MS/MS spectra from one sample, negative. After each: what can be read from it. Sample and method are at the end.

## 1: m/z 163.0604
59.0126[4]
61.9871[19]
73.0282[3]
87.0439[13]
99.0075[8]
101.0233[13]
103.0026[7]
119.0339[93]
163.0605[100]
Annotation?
Ion formula probably C6H11O5-. It comes off at 8.8 min. CE 30.
Peak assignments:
- 87.0439 C4H7O2- (loss of C2H4O3)
- 99.0075 C4H3O3- (loss of C2H8O2)
- 101.0233 C4H5O3- (loss of C2H6O2)
- 103.0026 C3H3O4- (loss of C3H8O)
- 119.0339 C4H7O4- (loss of C2H4O)
- 163.0605 C6H11O5- precursor

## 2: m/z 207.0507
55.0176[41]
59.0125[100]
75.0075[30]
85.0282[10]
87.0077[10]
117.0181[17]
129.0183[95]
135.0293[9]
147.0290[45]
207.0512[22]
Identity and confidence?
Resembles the [M+HCOO]- spectrum of Ribono-1,4-lactone (O=C1OC(CO)C(O)C1O, m/z 193.0354); the precursor differs by +CH2. Likely C6H10O5, observed as [M+HCOO]-. The formula is firmer than the structure. It comes off at 9.0 min. CE 30.
Peak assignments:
- 59.0125 C2H3O2-
- 75.0075 C2H3O3-
- 85.0282 C4H5O2-
- 129.0183 C5H5O4- (loss of C2H6O3)
- 147.0290 C5H7O5- (loss of C2H4O2)
- 207.0512 C7H11O7- precursor

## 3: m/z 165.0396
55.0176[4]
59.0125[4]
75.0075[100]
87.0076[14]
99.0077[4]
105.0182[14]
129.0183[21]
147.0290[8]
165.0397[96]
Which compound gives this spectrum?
Composition C5H9O6-; not identified further. Likely class: Organooxygen compounds. It comes off at 9.0 min. CE 30.
Peak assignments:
- 55.0176 C3H3O-
- 59.0125 C2H3O2-
- 75.0075 C2H3O3- (loss of C3H6O3)
- 87.0076 C3H3O3- (loss of C2H6O3)
- 105.0182 C3H5O4- (loss of C2H4O2)
- 129.0183 C5H5O4- (loss of 2 H2O)
- 147.0290 C5H7O5- (loss of H2O)
- 165.0397 C5H9O6- precursor

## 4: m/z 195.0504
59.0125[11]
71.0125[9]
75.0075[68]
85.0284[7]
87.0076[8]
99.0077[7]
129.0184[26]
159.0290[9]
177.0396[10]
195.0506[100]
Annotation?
Formula C6H12O7, ion [M-H]-. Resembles Gluconic acid (O=C(O)C(O)C(O)C(O)C(O)CO) but not peak for peak; possibly an isomer. Stereochemistry is not determined. Compound class: Organic oxygen compounds / Organooxygen compounds. It comes off at 9.0 min. CE 30.
Peak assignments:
- 59.0125 C2H3O2-
- 71.0125 C3H3O2-
- 75.0075 C2H3O3-
- 85.0284 C4H5O2-
- 87.0076 C3H3O3-
- 99.0077 C4H3O3- (loss of C2H8O4)
- 129.0184 C5H5O4- (loss of CH6O3)
- 159.0290 C6H7O5- (loss of 2 H2O)
- 177.0396 C6H9O6- (loss of H2O)
- 195.0506 C6H11O7- precursor

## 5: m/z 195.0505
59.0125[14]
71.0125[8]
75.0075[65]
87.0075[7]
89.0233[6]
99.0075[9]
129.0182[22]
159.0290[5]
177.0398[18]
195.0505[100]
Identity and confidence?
Formula C6H12O7, ion [M-H]-. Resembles Gluconic acid (O=C(O)C(O)C(O)C(O)C(O)CO) but not peak for peak; possibly an isomer. (Organic oxygen compounds / Organooxygen compounds). It comes off at 9.0 min. CE 30.
Peak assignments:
- 59.0125 C2H3O2-
- 71.0125 C3H3O2-
- 75.0075 C2H3O3-
- 87.0075 C3H3O3-
- 89.0233 C3H5O3-
- 99.0075 C4H3O3- (loss of C2H8O4)
- 129.0182 C5H5O4- (loss of CH6O3)
- 159.0290 C6H7O5- (loss of 2 H2O)
- 177.0398 C6H9O6- (loss of H2O)
- 195.0505 C6H11O7- precursor

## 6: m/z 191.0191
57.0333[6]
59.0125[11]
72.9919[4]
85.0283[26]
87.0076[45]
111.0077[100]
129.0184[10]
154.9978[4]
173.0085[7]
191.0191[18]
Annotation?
Putatively Citric acid (C6H8O7, [M-H]-): O=C(O)CC(O)(CC(=O)O)C(=O)O. Class: Organic acids and derivatives / Carboxylic acids and derivatives. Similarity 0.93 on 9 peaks. It comes off at 9.0 min. CE 30.
Peak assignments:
- 57.0333 C3H5O-
- 85.0283 C4H5O2-
- 87.0076 C3H3O3-
- 111.0077 C5H3O3- (loss of CH4O4)
- 129.0184 C5H5O4- (loss of CH2O3)
- 173.0085 C6H5O6- (loss of H2O)
- 191.0191 C6H7O7- precursor

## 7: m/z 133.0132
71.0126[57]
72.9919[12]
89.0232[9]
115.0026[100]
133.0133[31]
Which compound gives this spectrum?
Composition C4H5O5-; not identified further. It comes off at 8.9 min. CE 30.
Peak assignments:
- 71.0126 C3H3O2- (loss of CH2O3)
- 72.9919 C2HO3- (loss of C2H4O2)
- 89.0232 C3H5O3- (loss of CO2)
- 115.0026 C4H3O4- (loss of H2O)
- 133.0133 C4H5O5- precursor

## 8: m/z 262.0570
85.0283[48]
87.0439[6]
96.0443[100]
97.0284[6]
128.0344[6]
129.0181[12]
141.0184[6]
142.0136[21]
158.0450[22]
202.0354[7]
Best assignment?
Likely formula C9H13NO8 ([M-H]-, ion C9H12NO8-). It comes off at 8.8 min. CE 30.
Chance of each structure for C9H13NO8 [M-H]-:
- 0.27 Ascorbalamic acid, O=C(O)C1CC(O)(C2(O)OCC(O)C2O)C(=O)N1
- 0.05 O=C1NC(=O)C(C2OC(CO)C(O)C(O)C2O)O1
- 0.68 not listed
Peak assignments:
- 85.0283 C4H5O2-
- 87.0439 C4H7O2-
- 96.0443 C5H6NO-
- 97.0284 C5H5O2-
- 128.0344 C5H6NO3-
- 129.0181 C5H5O4-
- 141.0184 C6H5O4-
- 142.0136 C5H4NO4-
- 158.0450 C6H8NO4-
- 202.0354 C7H8NO6- (loss of C2H4O2)

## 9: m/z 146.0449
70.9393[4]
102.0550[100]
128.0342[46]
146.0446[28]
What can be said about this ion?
Likely formula C5H9NO4 ([M-H]-, ion C5H8NO4-). It comes off at 8.9 min. CE 30.
Chance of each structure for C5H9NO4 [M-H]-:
- 0.44 glutamic acid, NC(CCC(=O)O)C(=O)O
- 0.11 threo-beta-Methylaspartic acid, CC(C(=O)O)C(N)C(=O)O
- 0.05 3-Aminopentanedioic acid, NC(CC(=O)O)CC(=O)O
- 0.40 not listed
Peak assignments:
- 102.0550 C4H8NO2- (loss of CO2)
- 128.0342 C5H6NO3- (loss of H2O)
- 146.0446 C5H8NO4- precursor

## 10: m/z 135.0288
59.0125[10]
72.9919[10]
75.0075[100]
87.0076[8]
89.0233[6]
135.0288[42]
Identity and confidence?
[M-H]-, C4H8O5, O=C(O)C(O)C(O)CO, Threonic acid [level 2]. Class: Organooxygen compounds. It comes off at 8.8 min. CE 30.
Peak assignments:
- 59.0125 C2H3O2- acetate or sugar cross-ring ion
- 72.9919 C2HO3- (loss of C2H6O2)
- 75.0075 C2H3O3- (loss of C2H4O2)
- 87.0076 C3H3O3- (loss of CH4O2)
- 89.0233 C3H5O3- (loss of CH2O2)
- 135.0288 C4H7O5- precursor

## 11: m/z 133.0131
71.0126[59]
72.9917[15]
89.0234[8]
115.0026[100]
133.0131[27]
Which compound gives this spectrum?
Composition C4H5O5-; not identified further. It comes off at 9.0 min. CE 30.
Peak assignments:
- 71.0126 C3H3O2- (loss of CH2O3)
- 72.9917 C2HO3- (loss of C2H4O2)
- 89.0234 C3H5O3- (loss of CO2)
- 115.0026 C4H3O4- (loss of H2O)
- 133.0131 C4H5O5- precursor

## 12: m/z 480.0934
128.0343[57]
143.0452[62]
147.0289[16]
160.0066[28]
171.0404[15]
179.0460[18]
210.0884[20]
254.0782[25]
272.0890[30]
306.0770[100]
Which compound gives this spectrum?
Likely formula C16H23N3O12S ([M-H]-, ion C16H22N3O12S-). Likely class: Carboxylic acids and derivatives. It comes off at 8.9 min. CE 30.
Chance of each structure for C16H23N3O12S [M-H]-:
- 0.15 NC(CCC(=O)NC(CSC(C(=O)O)C(CC(=O)O)C(=O)O)C(=O)NCC(=O)O)C(=O)O (in silico)
- 0.05 NC(CCC(=O)O)C(=O)NC(CSC(C(=O)O)C(CC(=O)O)C(=O)O)C(=O)NCC(=O)O
- 0.80 not listed
Peak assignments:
- 128.0343 C5H6NO3-
- 143.0452 C5H7N2O3-
- 147.0289 C5H7O5-
- 160.0066 C5H6NO3S-
- 171.0404 C6H7N2O4-
- 179.0460 C8H7N2O3-
- 210.0884 C6H16N3O3S-

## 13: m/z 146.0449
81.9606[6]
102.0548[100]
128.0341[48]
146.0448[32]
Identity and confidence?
Likely formula C5H9NO4 ([M-H]-, ion C5H8NO4-). It comes off at 9.1 min. CE 30.
Chance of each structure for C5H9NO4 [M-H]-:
- 0.44 glutamic acid, NC(CCC(=O)O)C(=O)O
- 0.10 threo-beta-Methylaspartic acid, CC(C(=O)O)C(N)C(=O)O
- 0.07 3-Aminopentanedioic acid, NC(CC(=O)O)CC(=O)O
- 0.39 not listed
Peak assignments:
- 102.0548 C4H8NO2- (loss of CO2)
- 128.0341 C5H6NO3- (loss of H2O)
- 146.0448 C5H8NO4- precursor

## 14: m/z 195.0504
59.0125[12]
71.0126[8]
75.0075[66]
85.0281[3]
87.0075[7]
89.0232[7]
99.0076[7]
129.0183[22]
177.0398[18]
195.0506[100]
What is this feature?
[M-H]- of C6H12O7. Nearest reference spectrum Gluconic acid, O=C(O)C(O)C(O)C(O)C(O)CO; the fit is partial, so an isomer is as likely. Belongs to Organooxygen compounds. It comes off at 8.8 min. CE 30.
Peak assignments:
- 59.0125 C2H3O2-
- 71.0126 C3H3O2-
- 75.0075 C2H3O3-
- 85.0281 C4H5O2-
- 87.0075 C3H3O3-
- 89.0232 C3H5O3-
- 99.0076 C4H3O3- (loss of C2H8O4)
- 129.0183 C5H5O4- (loss of CH6O3)
- 177.0398 C6H9O6- (loss of H2O)
- 195.0506 C6H11O7- precursor

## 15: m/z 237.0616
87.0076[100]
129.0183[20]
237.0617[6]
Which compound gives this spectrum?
Composition C8H13O8-; not identified further. May be an in-source fragment. It comes off at 9.1 min. CE 30.
Peak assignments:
- 87.0076 C3H3O3-
- 129.0183 C5H5O4-
- 237.0617 C8H13O8- precursor

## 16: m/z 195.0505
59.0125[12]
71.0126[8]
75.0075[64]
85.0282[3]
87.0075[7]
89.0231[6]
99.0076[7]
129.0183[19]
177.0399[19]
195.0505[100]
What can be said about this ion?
[M-H]- of C6H12O7. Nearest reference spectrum Gluconic acid, C(O)C(O)C(O)C(O)C(O)C(=O)O; the fit is partial, so an isomer is as likely. Compound class: Organic oxygen compounds / Organooxygen compounds. It comes off at 8.8 min. CE 30.
Peak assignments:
- 59.0125 C2H3O2-
- 71.0126 C3H3O2-
- 75.0075 C2H3O3-
- 85.0282 C4H5O2-
- 87.0075 C3H3O3-
- 89.0231 C3H5O3-
- 99.0076 C4H3O3- (loss of C2H8O4)
- 129.0183 C5H5O4- (loss of CH6O3)
- 177.0399 C6H9O6- (loss of H2O)
- 195.0505 C6H11O7- precursor

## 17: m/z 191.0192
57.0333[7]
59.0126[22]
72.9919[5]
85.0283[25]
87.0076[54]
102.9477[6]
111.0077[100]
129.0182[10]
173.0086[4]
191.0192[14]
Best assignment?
Likely formula C6H8O7 ([M-H]-, ion C6H7O7-). It comes off at 8.9 min. CE 30.
Chance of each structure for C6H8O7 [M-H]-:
- 0.44 Citric acid, O=C(O)CC(O)(CC(=O)O)C(=O)O
- 0.08 Isocitric acid, O=C(O)CC(C(=O)O)C(O)C(=O)O
- 0.07 2,3,4,5-tetrahydroxy-6-oxohex-2-enoic acid, O=CC(O)C(O)C(O)=C(O)C(=O)O
- 0.41 not listed
Peak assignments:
- 57.0333 C3H5O-
- 59.0126 C2H3O2-
- 72.9919 C2HO3-
- 85.0283 C4H5O2-
- 87.0076 C3H3O3-
- 111.0077 C5H3O3- (loss of CH4O4)
- 129.0182 C5H5O4- (loss of CH2O3)
- 173.0086 C6H5O6- (loss of H2O)
- 191.0192 C6H7O7- precursor

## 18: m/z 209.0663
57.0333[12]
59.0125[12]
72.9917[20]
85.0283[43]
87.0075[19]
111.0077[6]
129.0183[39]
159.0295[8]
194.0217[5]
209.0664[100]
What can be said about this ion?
Composition C7H13O7-; not identified further. It comes off at 9.0 min. CE 30.
Peak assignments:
- 57.0333 C3H5O-
- 59.0125 C2H3O2-
- 72.9917 C2HO3-
- 85.0283 C4H5O2-
- 87.0075 C3H3O3-
- 111.0077 C5H3O3- (loss of C2H10O4)
- 129.0183 C5H5O4- (loss of C2H8O3)
- 159.0295 C6H7O5- (loss of CH6O2)
- 209.0664 C7H13O7- precursor

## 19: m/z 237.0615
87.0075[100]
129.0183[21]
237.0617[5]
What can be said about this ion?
Composition C8H13O8-; not identified further. May be an in-source fragment. It comes off at 9.0 min. CE 30.
Peak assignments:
- 87.0075 C3H3O3-
- 129.0183 C5H5O4-
- 237.0617 C8H13O8- precursor

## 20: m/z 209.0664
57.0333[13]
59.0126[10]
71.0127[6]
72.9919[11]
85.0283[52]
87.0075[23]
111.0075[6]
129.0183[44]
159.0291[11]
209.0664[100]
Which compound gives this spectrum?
Composition C7H13O7-; not identified further. It comes off at 8.8 min. CE 30.
Peak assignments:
- 57.0333 C3H5O-
- 59.0126 C2H3O2-
- 71.0127 C3H3O2-
- 72.9919 C2HO3-
- 85.0283 C4H5O2-
- 87.0075 C3H3O3-
- 111.0075 C5H3O3- (loss of C2H10O4)
- 129.0183 C5H5O4- (loss of C2H8O3)
- 159.0291 C6H7O5- (loss of CH6O2)
- 209.0664 C7H13O7- precursor

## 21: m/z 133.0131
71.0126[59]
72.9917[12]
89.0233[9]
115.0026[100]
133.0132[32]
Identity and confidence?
Composition C4H5O5-; not identified further. It comes off at 9.0 min. CE 30.
Peak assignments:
- 71.0126 C3H3O2- (loss of CH2O3)
- 72.9917 C2HO3- (loss of C2H4O2)
- 89.0233 C3H5O3- (loss of CO2)
- 115.0026 C4H3O4- (loss of H2O)
- 133.0132 C4H5O5- precursor

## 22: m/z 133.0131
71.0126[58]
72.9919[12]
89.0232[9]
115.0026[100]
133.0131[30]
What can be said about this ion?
Composition C4H5O5-; not identified further. It comes off at 8.8 min. CE 30.
Peak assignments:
- 71.0126 C3H3O2- (loss of CH2O3)
- 72.9919 C2HO3- (loss of C2H4O2)
- 89.0232 C3H5O3- (loss of CO2)
- 115.0026 C4H3O4- (loss of H2O)
- 133.0131 C4H5O5- precursor

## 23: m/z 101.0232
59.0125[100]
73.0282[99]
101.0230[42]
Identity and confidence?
Composition C4H5O3-; not identified further. It comes off at 8.9 min. CE 30.
Peak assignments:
- 59.0125 C2H3O2- (loss of C2H2O)
- 73.0282 C3H5O2- (loss of CO)
- 101.0230 C4H5O3- precursor

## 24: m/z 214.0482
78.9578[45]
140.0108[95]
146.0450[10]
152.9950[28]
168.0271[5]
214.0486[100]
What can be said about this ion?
Composition C5H13NO6P-; not identified further. Likely class: Glycerophospholipids. It comes off at 8.8 min. CE 30.
Peak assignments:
- 78.9578 O3P-
- 140.0108 C2H7NO4P- (loss of C3H6O2)
- 152.9950 C3H6O5P- (loss of C2H7NO)
- 214.0486 C5H13NO6P- precursor

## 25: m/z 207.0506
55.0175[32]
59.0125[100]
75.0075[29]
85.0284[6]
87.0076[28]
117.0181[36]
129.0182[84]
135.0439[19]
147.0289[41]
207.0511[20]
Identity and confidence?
Composition C7H11O7-; not identified further. It comes off at 8.9 min. CE 30.
Peak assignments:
- 55.0175 C3H3O-
- 59.0125 C2H3O2-
- 75.0075 C2H3O3-
- 85.0284 C4H5O2-
- 87.0076 C3H3O3-
- 117.0181 C4H5O4- (loss of C3H6O3)
- 129.0182 C5H5O4- (loss of C2H6O3)
- 147.0289 C5H7O5- (loss of C2H4O2)
- 207.0511 C7H11O7- precursor

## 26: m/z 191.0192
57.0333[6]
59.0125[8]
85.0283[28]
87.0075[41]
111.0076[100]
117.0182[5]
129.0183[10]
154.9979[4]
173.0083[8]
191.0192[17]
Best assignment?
[M-H]- of Citric acid (C6H8O7); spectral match. O=C(O)CC(O)(CC(=O)O)C(=O)O. (Carboxylic acids and derivatives). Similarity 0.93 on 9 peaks. It comes off at 9.0 min. CE 30.
Peak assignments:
- 57.0333 C3H5O-
- 85.0283 C4H5O2-
- 87.0075 C3H3O3-
- 111.0076 C5H3O3- (loss of CH4O4)
- 129.0183 C5H5O4- (loss of CH2O3)
- 173.0083 C6H5O6- (loss of H2O)
- 191.0192 C6H7O7- precursor

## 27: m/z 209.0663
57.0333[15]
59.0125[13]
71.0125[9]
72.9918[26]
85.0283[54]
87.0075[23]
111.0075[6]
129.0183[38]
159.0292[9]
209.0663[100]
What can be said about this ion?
Composition C7H13O7-; not identified further. It comes off at 8.8 min. CE 30.
Peak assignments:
- 57.0333 C3H5O-
- 59.0125 C2H3O2-
- 71.0125 C3H3O2-
- 72.9918 C2HO3-
- 85.0283 C4H5O2-
- 87.0075 C3H3O3-
- 111.0075 C5H3O3- (loss of C2H10O4)
- 129.0183 C5H5O4- (loss of C2H8O3)
- 159.0292 C6H7O5- (loss of CH6O2)
- 209.0663 C7H13O7- precursor

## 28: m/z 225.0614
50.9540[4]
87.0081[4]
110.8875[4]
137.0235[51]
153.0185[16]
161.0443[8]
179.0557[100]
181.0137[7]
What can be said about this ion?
Composition C7H13O8-; not identified further. Likely class: Organooxygen compounds. It comes off at 8.8 min. CE 30.
Peak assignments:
- 87.0081 C3H3O3-
- 153.0185 C7H5O4- (loss of H8O4)
- 161.0443 C6H9O5- (loss of CH2O2 + H2O)
- 179.0557 C6H11O6- (loss of CH2O2)

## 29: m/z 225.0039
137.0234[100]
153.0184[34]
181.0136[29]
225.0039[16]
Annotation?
Likely formula C9H6O7 ([M-H]-, ion C9H5O7-). It comes off at 9.0 min. CE 30.
Chance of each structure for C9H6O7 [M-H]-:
- 0.09 O=C(O)c1cc(O)c(O)c(=O)cc1C(=O)O (in silico)
- 0.05 2,4-dihydroxy-5-oxalobenzoic acid, O=C(O)C(=O)c1cc(C(=O)O)c(O)cc1O
- 0.03 5-hydroxybenzene-1,2,3-tricarboxylic acid, O=C(O)c1cc(O)cc(C(=O)O)c1C(=O)O
- 0.83 not listed
Peak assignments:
- 137.0234 C7H5O3- (loss of C2O4)
- 153.0184 C7H5O4- (loss of C2O3)
- 181.0136 C8H5O5- (loss of CO2)
- 225.0039 C9H5O7- precursor

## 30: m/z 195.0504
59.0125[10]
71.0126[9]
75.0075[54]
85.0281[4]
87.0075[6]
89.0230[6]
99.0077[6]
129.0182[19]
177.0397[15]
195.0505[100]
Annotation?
Level 3: C6H12O7 | [M-H]- | Gluconic acid or isomer | OC(C(O)CO)C(O)C(O)C(=O)O. (Organic oxygen compounds > Organooxygen compounds). It comes off at 8.9 min. CE 30.
Peak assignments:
- 59.0125 C2H3O2-
- 71.0126 C3H3O2-
- 75.0075 C2H3O3-
- 85.0281 C4H5O2-
- 87.0075 C3H3O3-
- 89.0230 C3H5O3-
- 99.0077 C4H3O3- (loss of C2H8O4)
- 129.0182 C5H5O4- (loss of CH6O3)
- 177.0397 C6H9O6- (loss of H2O)
- 195.0505 C6H11O7- precursor

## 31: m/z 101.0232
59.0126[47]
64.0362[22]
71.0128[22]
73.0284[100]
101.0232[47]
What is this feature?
Composition C4H5O3-; not identified further. It comes off at 9.0 min. CE 30.
Peak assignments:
- 59.0126 C2H3O2- (loss of C2H2O)
- 71.0128 C3H3O2- (loss of CH2O)
- 73.0284 C3H5O2- (loss of CO)
- 101.0232 C4H5O3- precursor

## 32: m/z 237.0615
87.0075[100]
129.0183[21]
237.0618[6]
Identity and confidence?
Composition C8H13O8-; not identified further. May be an in-source fragment. It comes off at 8.9 min. CE 30.
Peak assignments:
- 87.0075 C3H3O3-
- 129.0183 C5H5O4-
- 237.0618 C8H13O8- precursor

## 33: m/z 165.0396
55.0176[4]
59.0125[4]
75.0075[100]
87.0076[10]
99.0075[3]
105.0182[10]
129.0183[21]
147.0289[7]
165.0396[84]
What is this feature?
Composition C5H9O6-; not identified further. Likely class: Organooxygen compounds. It comes off at 9.0 min. CE 30.
Peak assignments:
- 59.0125 C2H3O2-
- 75.0075 C2H3O3- (loss of C3H6O3)
- 87.0076 C3H3O3- (loss of C2H6O3)
- 105.0182 C3H5O4- (loss of C2H4O2)
- 129.0183 C5H5O4- (loss of 2 H2O)
- 147.0289 C5H7O5- (loss of H2O)
- 165.0396 C5H9O6- precursor

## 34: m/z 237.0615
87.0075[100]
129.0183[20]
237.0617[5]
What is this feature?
Composition C8H13O8-; not identified further. May be an in-source fragment. It comes off at 9.0 min. CE 30.
Peak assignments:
- 87.0075 C3H3O3-
- 129.0183 C5H5O4-
- 237.0617 C8H13O8- precursor

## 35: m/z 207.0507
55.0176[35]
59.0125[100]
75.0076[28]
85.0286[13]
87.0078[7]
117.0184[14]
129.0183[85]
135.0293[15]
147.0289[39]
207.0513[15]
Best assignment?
Level 3: related to the [M+HCOO]- ion of Ribono-1,4-lactone, O=C1OC(CO)C(O)C1O, with +CH2 (+14.0157 Da). Ion C7H11O7-, neutral C6H10O5. The scaffold is a hypothesis. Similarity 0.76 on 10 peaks. It comes off at 9.0 min. CE 30.
Peak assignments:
- 59.0125 C2H3O2-
- 75.0076 C2H3O3-
- 85.0286 C4H5O2-
- 129.0183 C5H5O4- (loss of C2H6O3)
- 147.0289 C5H7O5- (loss of C2H4O2)
- 207.0513 C7H11O7- precursor

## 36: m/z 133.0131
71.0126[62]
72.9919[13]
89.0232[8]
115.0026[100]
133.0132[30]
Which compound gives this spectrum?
Composition C4H5O5-; not identified further. It comes off at 8.9 min. CE 30.
Peak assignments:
- 71.0126 C3H3O2- (loss of CH2O3)
- 72.9919 C2HO3- (loss of C2H4O2)
- 89.0232 C3H5O3- (loss of CO2)
- 115.0026 C4H3O4- (loss of H2O)
- 133.0132 C4H5O5- precursor

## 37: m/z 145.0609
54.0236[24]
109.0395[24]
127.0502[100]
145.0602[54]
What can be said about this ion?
Composition C5H9N2O3-; not identified further. It comes off at 8.8 min. CE 30.
Peak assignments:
- 109.0395 C5H5N2O- (loss of 2 H2O)
- 127.0502 C5H7N2O2- (loss of H2O)
- 145.0602 C5H9N2O3- precursor

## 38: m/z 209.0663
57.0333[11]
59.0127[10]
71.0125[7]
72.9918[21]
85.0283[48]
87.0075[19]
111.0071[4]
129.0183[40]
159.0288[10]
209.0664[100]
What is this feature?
Composition C7H13O7-; not identified further. It comes off at 8.9 min. CE 30.
Peak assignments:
- 57.0333 C3H5O-
- 59.0127 C2H3O2-
- 71.0125 C3H3O2-
- 72.9918 C2HO3-
- 85.0283 C4H5O2-
- 87.0075 C3H3O3-
- 111.0071 C5H3O3- (loss of C2H10O4)
- 129.0183 C5H5O4- (loss of C2H8O3)
- 159.0288 C6H7O5- (loss of CH6O2)
- 209.0664 C7H13O7- precursor

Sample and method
Organism or sample type: Arabidopsis thaliana
Acquired on: Thermo Q Exactive HF hybrid Orbitrap
This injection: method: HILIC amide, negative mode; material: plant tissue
Project: Arabidopsis Nit1 knockout metabolomics
Accession: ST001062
